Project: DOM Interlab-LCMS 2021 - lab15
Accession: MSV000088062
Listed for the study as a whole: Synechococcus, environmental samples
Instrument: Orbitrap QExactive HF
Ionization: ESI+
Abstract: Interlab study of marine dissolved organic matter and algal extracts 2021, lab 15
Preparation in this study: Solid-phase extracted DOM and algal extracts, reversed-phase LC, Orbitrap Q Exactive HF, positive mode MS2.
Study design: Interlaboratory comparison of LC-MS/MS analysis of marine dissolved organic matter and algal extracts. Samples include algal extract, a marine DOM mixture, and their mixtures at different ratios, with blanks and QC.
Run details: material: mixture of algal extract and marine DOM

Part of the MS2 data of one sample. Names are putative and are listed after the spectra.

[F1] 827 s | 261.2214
67.0550 : 2 = C5H7+; 81.0706 : 4 = C6H9+; 93.0705 : 3 = C7H9+; 95.0860 : 5 = C7H11+; 107.0859 : 4 = C8H11+; 109.1014 : 3 = C8H13+; 121.1013 : 6 = C9H13+; 131.0856 : 3 = C10H11+; 133.1012 : 3 = C10H13+; 135.0804 : 3 = C9H11O+; 135.1168 : 5 = C10H15+; 145.1013 : 4 = C11H13+; 149.0962 : 9 = C10H13O+; 149.1326 : 4 = C11H17+; 159.1170 : 4 = C12H15+; 163.1478 : 3 = C12H19+ loss of C6H10O; 243.2108 : 8 = C18H27+ loss of H2O; 261.2212 : 100 = precursor
[F2] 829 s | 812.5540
57.0706 : 7 = C4H9+; 71.0862 : 8 = C5H11+; 81.0704 : 4 = C6H9+; 83.0861 : 3; 85.1018 : 5 = C6H13+; 95.0860 : 9 = C7H11+; 97.1017 : 2; 109.1016 : 6 = C8H13+; 123.1170 : 3; 191.0009 : 3; 239.2368 : 10 = C16H31O+; 257.2481 : 3; 303.3416 : 11; 313.2736 : 100 = C19H37O3+; 465.2523 : 3; 539.2880 : 11 = C25H47O10S+; 551.5032 : 33 = C35H67O4+
[F3] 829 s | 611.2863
303.3380 : 5; 421.2385 : 4; 423.2182 : 5; 437.2328 : 4; 451.2127 : 12; 465.2286 : 26; 473.2701 : 6; 475.2498 : 7; 479.2440 : 6; 503.2433 : 11; 535.2702 : 15 = C33H35N4O3+ loss of C2H4O3; 538.2575 : 5; 549.2858 : 9 = C34H37N4O3+ loss of CH2O3; 552.2734 : 3; 567.2965 : 100 = C34H39N4O4+ loss of CO2; 579.2613 : 5 = C34H35N4O5+ loss of CH4O; 593.2761 : 4 = C35H37N4O5+ loss of H2O; 611.2862 : 91 = precursor
[F4] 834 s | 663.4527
55.0282 : 4; 55.0296 : 2; 57.0707 : 7; 136.0618 : 2; 251.0471 : 2; 303.3441 : 4; 327.0776 : 16; 383.1407 : 37 = C22H24O4P+; 439.2033 : 57 = C26H32O4P+; 495.2658 : 100 = C30H40O4P+; 495.3077 : 3; 551.3284 : 56 = C34H48O4P+; 607.3906 : 39 = C38H56O4P+ loss of C4H8; 636.4569 : 2; 663.4553 : 10 = precursor
[F5] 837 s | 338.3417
57.0706 : 8 = C4H9+; 69.0706 : 12 = C5H9+; 71.0862 : 7 = C5H11+; 81.0705 : 9 = C6H9+; 83.0861 : 13 = C6H11+; 95.0861 : 11 = C7H11+; 97.1016 : 16 = C7H13+; 100.0761 : 6 = C5H10NO+; 111.1173 : 9 = C8H15+; 114.0916 : 6 = C6H12NO+; 121.1014 : 7 = C9H13+; 125.0964 : 6 = C8H13O+; 128.1072 : 6 = C7H14NO+; 135.1170 : 11 = C10H15+; 149.1325 : 8 = C11H17+; 303.3046 : 19 = C22H39+ loss of H2O + NH3; 321.3150 : 21 = C22H41O+ loss of NH3; 338.3417 : 100 = precursor
[F6] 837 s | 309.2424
67.0550 : 9 = C5H7+; 69.0706 : 11 = C5H9+; 71.0862 : 10 = C5H11+; 81.0706 : 12 = C6H9+; 93.0705 : 13 = C7H9+; 95.0860 : 15 = C7H11+; 97.1018 : 8 = C7H13+; 99.0809 : 9 = C6H11O+; 107.0860 : 10 = C8H11+; 109.1016 : 9 = C8H13+; 113.0965 : 12 = C7H13O+; 121.1016 : 10 = C9H13+; 135.1170 : 9 = C10H15+; 151.1118 : 14 = C10H15O+; 165.1275 : 20 = C11H17O+; 259.2054 : 9 = C18H27O+ loss of CH6O2; 277.2163 : 100 = C18H29O2+ loss of CH4O; 309.2424 : 70 = precursor
[F7] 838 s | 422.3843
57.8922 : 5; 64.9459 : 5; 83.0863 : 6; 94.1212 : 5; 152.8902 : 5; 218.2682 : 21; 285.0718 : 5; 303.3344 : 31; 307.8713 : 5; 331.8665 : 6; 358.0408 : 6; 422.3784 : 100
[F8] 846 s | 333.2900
58.0660 : 1 = C3H8N+; 67.0550 : 1 = C5H7+; 81.0706 : 2 = C6H9+; 91.0548 : 2 = C7H7+; 93.0706 : 1 = C7H9+; 95.0862 : 2 = C7H11+; 107.0862 : 2 = C8H11+; 109.1018 : 2 = C8H13+; 121.1015 : 2 = C9H13+; 123.1175 : 1 = C9H15+; 135.1168 : 2 = C10H15+; 147.1176 : 1 = C11H15+; 149.1325 : 2 = C11H17+; 161.1326 : 1 = C12H17+; 163.1487 : 1 = C12H19+; 241.2725 : 1; 315.2799 : 17 = C21H35N2+ loss of H2O; 333.2914 : 100 = precursor
[F9] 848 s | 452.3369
97.1017 : 4; 114.0555 : 10 = C5H8NO2+; 138.1278 : 15 = C9H16N+; 174.0763 : 17 = C7H12NO4+; 198.1491 : 53 = C11H20NO2+; 219.7887 : 5; 248.2375 : 23 = C17H30N+; 262.2532 : 13 = C18H32N+; 291.2687 : 4 = C20H35O+; 303.3366 : 7; 308.2586 : 40 = C19H34NO2+; 314.2843 : 3; 322.2744 : 19 = C20H36NO2+; 332.2950 : 6 = C22H38NO+; 374.3064 : 9 = C24H40NO2+ loss of C2H6O3; 392.3161 : 100 = C24H42NO3+ loss of C2H4O2; 434.3269 : 42 = C26H44NO4+ loss of H2O; 452.3376 : 55 = precursor
[F10] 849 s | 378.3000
95.0860 : 2; 110.0602 : 3; 124.0760 : 10 = C7H10NO+; 136.0758 : 25 = C8H10NO+; 138.0912 : 4; 318.2793 : 100 = C21H36NO+ loss of C2H4O2; 346.2737 : 12 = C22H36NO2+ loss of CH4O; 378.3002 : 63 = precursor
[F11] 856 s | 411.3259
69.0705 : 22 = C5H9+; 81.0706 : 6 = C6H9+; 83.0861 : 6 = C6H11+; 109.1014 : 4 = C8H13+; 121.1016 : 4 = C9H13+; 173.0962 : 53 = C12H13O+; 175.1117 : 27 = C12H15O+; 189.1498 : 5; 191.1066 : 100 = C12H15O2+; 213.1271 : 8 = C15H17O+; 215.1434 : 13 = C15H19O+; 218.8691 : 11; 231.1385 : 6 = C15H19O2+; 267.1743 : 4 = C19H23O+; 303.3275 : 8; 303.3485 : 6; 393.3152 : 52 = C28H41O+ loss of H2O; 411.3260 : 85 = precursor
[F12] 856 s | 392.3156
69.0705 : 4 = C5H9+; 83.0861 : 16 = C6H11+; 86.0970 : 4 = C5H12N+; 95.0860 : 6 = C7H11+; 97.1016 : 4; 124.1123 : 22 = C8H14N+; 182.1175 : 5 = C10H16NO2+; 184.1333 : 100 = C10H18NO2+; 198.1491 : 19 = C11H20NO2+; 248.2369 : 10 = C17H30N+; 262.2528 : 25 = C18H32N+; 303.3378 : 4; 308.2584 : 22 = C19H34NO2+ loss of C5H8O; 318.2794 : 36 = C21H36NO+ loss of C3H6O2; 322.2739 : 34 = C20H36NO2+ loss of C4H6O; 332.2947 : 5 = C22H38NO+ loss of C2H4O2; 360.2896 : 31 = C23H38NO2+ loss of CH4O; 392.3158 : 82 = precursor
[F13] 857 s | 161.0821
68.0502 : 3 = C4H6N+ loss of C4H3N3; 79.0297 : 1 = C4H3N2+ loss of C4H6N2; 92.0500 : 1 = C6H6N+ loss of C2H3N3; 93.0453 : 7 = C5H5N2+ loss of C3H4N2; 95.0609 : 2 = C5H7N2+ loss of C3H2N2; 96.0449 : 2; 105.0703 : 2; 107.0608 : 1 = C6H7N2+ loss of C2H2N2; 108.0561 : 1 = C5H6N3+ loss of C3H3N; 111.0557 : 1; 119.0607 : 4 = C7H7N2+ loss of CH2N2; 119.0858 : 1; 120.0559 : 17 = C6H6N3+ loss of C2H3N; 121.0637 : 7 = C6H7N3+•; 133.1014 : 2; 134.0714 : 6 = C7H8N3+ loss of HCN; 138.0663 : 1; 161.0824 : 100 = precursor
[F14] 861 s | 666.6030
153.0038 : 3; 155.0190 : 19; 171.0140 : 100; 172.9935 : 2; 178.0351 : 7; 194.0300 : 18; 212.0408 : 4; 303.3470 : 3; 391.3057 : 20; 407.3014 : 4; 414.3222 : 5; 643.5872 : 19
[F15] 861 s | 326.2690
60.0451 : 4 = C2H6NO+; 81.0705 : 2 = C6H9+; 83.0861 : 2 = C6H11+; 95.0860 : 3 = C7H11+; 135.1171 : 3 = C10H15+; 140.1435 : 3 = C9H18N+; 147.1170 : 3 = C11H15+; 212.1645 : 11 = C12H22NO2+; 217.1949 : 4 = C16H25+; 218.0614 : 5; 235.2053 : 3 = C16H27O+ loss of C3H9NO2; 276.2321 : 5 = C18H30NO+ loss of CH6O2; 277.2166 : 4 = C18H29O2+ loss of CH7NO; 284.2582 : 15 = C17H34NO2+ loss of C2H2O; 294.2419 : 5; 303.3470 : 3; 308.2583 : 11 = C19H34NO2+ loss of H2O; 326.2690 : 100 = precursor
[F16] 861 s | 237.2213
81.0705 : 3 = C6H9+; 83.0860 : 4 = C6H11+; 93.0704 : 2 = C7H9+; 95.0860 : 5 = C7H11+; 97.0654 : 3 = C6H9O+; 107.0858 : 4 = C8H11+; 111.0806 : 4 = C7H11O+; 121.1014 : 4 = C9H13+; 123.1170 : 4 = C9H15+; 125.0964 : 4 = C8H13O+; 135.1167 : 4 = C10H15+; 149.1327 : 3 = C11H17+ loss of C5H12O; 163.1482 : 2 = C12H19+ loss of C4H10O; 177.0909 : 2; 209.0961 : 3; 219.2108 : 6 = C16H27+ loss of H2O; 222.1033 : 3; 237.2213 : 100 = precursor
[F17] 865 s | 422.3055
303.3344 : 3; 376.2999 : 100 = C27H38N+ loss of CH2O2; 404.2948 : 62 = C28H38NO+ loss of H2O; 422.3052 : 52 = precursor
[F18] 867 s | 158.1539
57.0706 : 3 = C4H9+; 102.0918 : 19 = C5H12NO+ loss of C4H8; 158.1541 : 100 = precursor
[F19] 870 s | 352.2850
81.0705 : 3 = C6H9+; 83.0863 : 3 = C6H11+; 107.0859 : 3 = C8H11+; 109.1017 : 3 = C8H13+; 117.0982 : 3; 124.0759 : 4 = C7H10NO+; 126.1279 : 3 = C8H16N+; 135.1175 : 4 = C10H15+; 212.1645 : 5 = C12H22NO2+; 222.8100 : 5; 232.9931 : 3; 252.1957 : 15 = C15H26NO2+; 293.2843 : 4 = C20H37O+ loss of CHNO2; 303.3402 : 7; 324.3255 : 5; 332.1538 : 3; 334.2746 : 13 = C21H36NO2+ loss of H2O; 352.2847 : 100 = precursor
[F20] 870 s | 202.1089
51.0583 : 1; 51.9501 : 1; 84.0748 : 1; 120.0559 : 4 = C6H6N3+ loss of C4H6N2; 121.0638 : 1; 134.0717 : 2 = C7H8N3+ loss of C3H4N2; 146.1046 : 1; 149.0824 : 2 = C7H9N4+ loss of C3H3N; 160.0871 : 1 = C9H10N3+ loss of CH2N2; 161.0823 : 18 = C8H9N4+ loss of C2H3N; 162.0900 : 4 = C8H10N4+•; 173.0826 : 1 = C9H9N4+ loss of CH3N; 174.0916 : 3; 175.0980 : 5 = C9H11N4+ loss of HCN; 179.0928 : 14; 185.0826 : 1 = C10H9N4+ loss of NH3; 187.0857 : 1; 202.1089 : 100 = precursor

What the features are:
F1 (261.2214): Composition C18H29O+; not identified further. Likely class: Fatty Acyls.
F2 (812.5540): SQDG 16:0_16:0, C41H78O12S, [M+NH4]+; sulfoquinovosyldiacylglycerol by its class-specific fragments.
F3 (611.2863): Ion C35H39N4O6+, likely [M+H]+ of C35H38N4O6; structure open. Estimated probability 0.94.
Ranked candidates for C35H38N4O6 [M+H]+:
CCC1c2cc3[nH]c4c(c3C)C(=O)C(C(=O)O)c4c3nc(cc4[nH]c(cc(n2)C1C)c(C(C)=O)c4C)C(C)C3CCC(=O)OC: 0.19
CCC1c2cc3[nH]c4c(c3C)C(=O)C(C(=O)OC)c4c3nc(cc4[nH]c(cc(n2)C1C)c(C(C)=O)c4C)C(C)C3CCC(=O)O: 0.04
other: 0.77
F4 (663.4527): C42H63O4P, [M+H]+: Tris(2,4-di-tert-butylphenyl)phosphate or an isomer (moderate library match). CC(C)(C)c1ccc(OP(=O)(Oc2ccc(C(C)(C)C)cc2C(C)(C)C)Oc2ccc(C(C)(C)C)cc2C(C)(C)C)c(C(C)(C)C)c1. (Organic phosphoric acids and derivatives)
F5 (338.3417): Ion C22H44NO+, likely [M+H]+ of C22H43NO; structure open. Likely class: Fatty Acyls.
F6 (309.2424): Composition C19H33O3+; not identified further. Likely class: Fatty Acyls.
F7 (422.3843): Unassigned.
F8 (333.2900): Composition C21H37N2O+; not identified further.
F9 (452.3369): Ion C26H46NO5+, likely [M+H]+ of C26H45NO5; structure open. Estimated probability 0.86.
F10 (378.3000): Composition C23H40NO3+; not identified further. Estimated probability 0.97.
F11 (411.3259): Composition C28H43O2+; not identified further. Estimated probability 1.00.
Ranked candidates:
C=C(CCC(C)C1CCC2C3=C(CCC21C)C1(C)CCC(O)CC1=CC3=O)C(C)C as [M+H]+ (in silico): 0.10
Ergosterol peroxide, CC(C)C(C)C=CC(C)C1CCC2C1(C)CCC1C23C=CC2(CC(O)CCC12C)OO3 as [M+H-H2O]+: 0.04
other: 0.86
F12 (392.3156): Composition C24H42NO3+; not identified further.
F13 (161.0821): Composition C8H9N4+; not identified further.
F14 (666.6030): Unassigned.
F15 (326.2690): Composition C19H36NO3+; not identified further. Estimated probability 0.99.
F16 (237.2213): Composition C16H29O+; not identified further.
F17 (422.3055): Composition C28H40NO2+; not identified further. Likely class: Prenol lipids. Estimated probability 0.98.
F18 (158.1539): Ion C9H20NO+, likely [M+H]+ of C9H19NO; structure open.
F19 (352.2850): Composition C21H38NO3+; not identified further.
F20 (202.1089): Composition C10H12N5+; not identified further. Estimated probability 1.00.
